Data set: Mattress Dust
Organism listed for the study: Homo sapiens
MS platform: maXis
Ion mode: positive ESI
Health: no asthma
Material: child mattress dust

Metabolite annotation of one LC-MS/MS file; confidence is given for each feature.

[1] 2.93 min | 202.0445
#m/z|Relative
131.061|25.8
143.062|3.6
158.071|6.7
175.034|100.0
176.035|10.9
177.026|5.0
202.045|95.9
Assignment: [M+H]+, C10H7N3S, c1ccc2nc(-c3cscn3)[nH]c2c1, Thiabendazole [level 2].
Annotated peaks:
- m/z 202.045 C10H8N3S+ (precursor)
- m/z 175.034 C9H7N2S+ loss of HCN
- m/z 158.071 C9H8N3+ loss of CS
- m/z 131.061 C8H7N2+ loss of C2HNS

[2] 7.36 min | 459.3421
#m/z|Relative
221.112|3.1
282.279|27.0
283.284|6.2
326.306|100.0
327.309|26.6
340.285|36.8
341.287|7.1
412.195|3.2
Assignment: C24H47N2O6+; most likely C24H46N2O6 as [M+H]+. No structure assigned.
Structure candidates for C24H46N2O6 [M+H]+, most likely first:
- CCCCCCCCCCCCCCCC(=O)N(CCO)CCN(CC(=O)O)CC(=O)O: 48%
- none of these: 52%
Annotated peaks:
- m/z 340.285 C20H38NO3+
- m/z 326.306 C20H40NO2+
- m/z 282.279 C18H36NO+

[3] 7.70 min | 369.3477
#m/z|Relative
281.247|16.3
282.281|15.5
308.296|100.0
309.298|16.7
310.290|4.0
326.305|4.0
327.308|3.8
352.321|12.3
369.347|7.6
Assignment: C22H45N2O2+; most likely C22H44N2O2 as [M+H]+. No structure assigned.
Structure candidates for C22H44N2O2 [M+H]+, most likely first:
- N-[2-(2-hydroxyethylamino)ethyl]octadec-9-enamide, CCCCCCCCC=CCCCCCCCC(=O)NCCNCCO: 16%
- N-(2-aminoethyl)-N-(2-hydroxyethyl)octadec-9-enamide, CCCCCCCCC=CCCCCCCCC(=O)N(CCN)CCO: 8%
- none of these: 76%
Annotated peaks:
- m/z 369.347 C22H45N2O2+ (precursor)
- m/z 352.321 C22H42NO2+ loss of NH3
- m/z 326.305 C20H40NO2+ loss of C2H5N
- m/z 308.296 C20H38NO+ loss of C2H7NO
- m/z 282.281 C18H36NO+ loss of C4H9NO
- m/z 281.247 C18H33O2+ loss of C4H12N2

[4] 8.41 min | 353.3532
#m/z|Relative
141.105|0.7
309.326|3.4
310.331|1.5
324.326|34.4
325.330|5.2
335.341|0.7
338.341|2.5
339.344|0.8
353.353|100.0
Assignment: C22H45N2O+; most likely C22H44N2O as [M+H]+. No structure assigned.
Structure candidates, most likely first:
- 2-(2-heptadecyl-4,5-dihydroimidazol-1-yl)ethanol, CCCCCCCCCCCCCCCCCC1=NCCN1CCO as [M+H]+: 43%
- CCCCCCCCCCCCCCCC1=NCC[N+]1(CC)CCO as [M]+: 4%
- none of these: 53%
Annotated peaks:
- m/z 353.353 C22H45N2O+ (precursor)
- m/z 324.326 C21H42NO+ loss of CH3N
- m/z 309.326 C20H41N2+ loss of C2H4O

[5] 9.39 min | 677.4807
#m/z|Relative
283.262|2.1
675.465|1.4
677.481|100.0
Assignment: C34H70NaO11+; most likely C34H70O11 as [M+Na]+. No structure assigned. Class: Organooxygen compounds. This ion alone may not settle the call.
Annotated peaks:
- m/z 677.481 C34H70NaO11+ (precursor)
- m/z 283.262 C18H35O2+
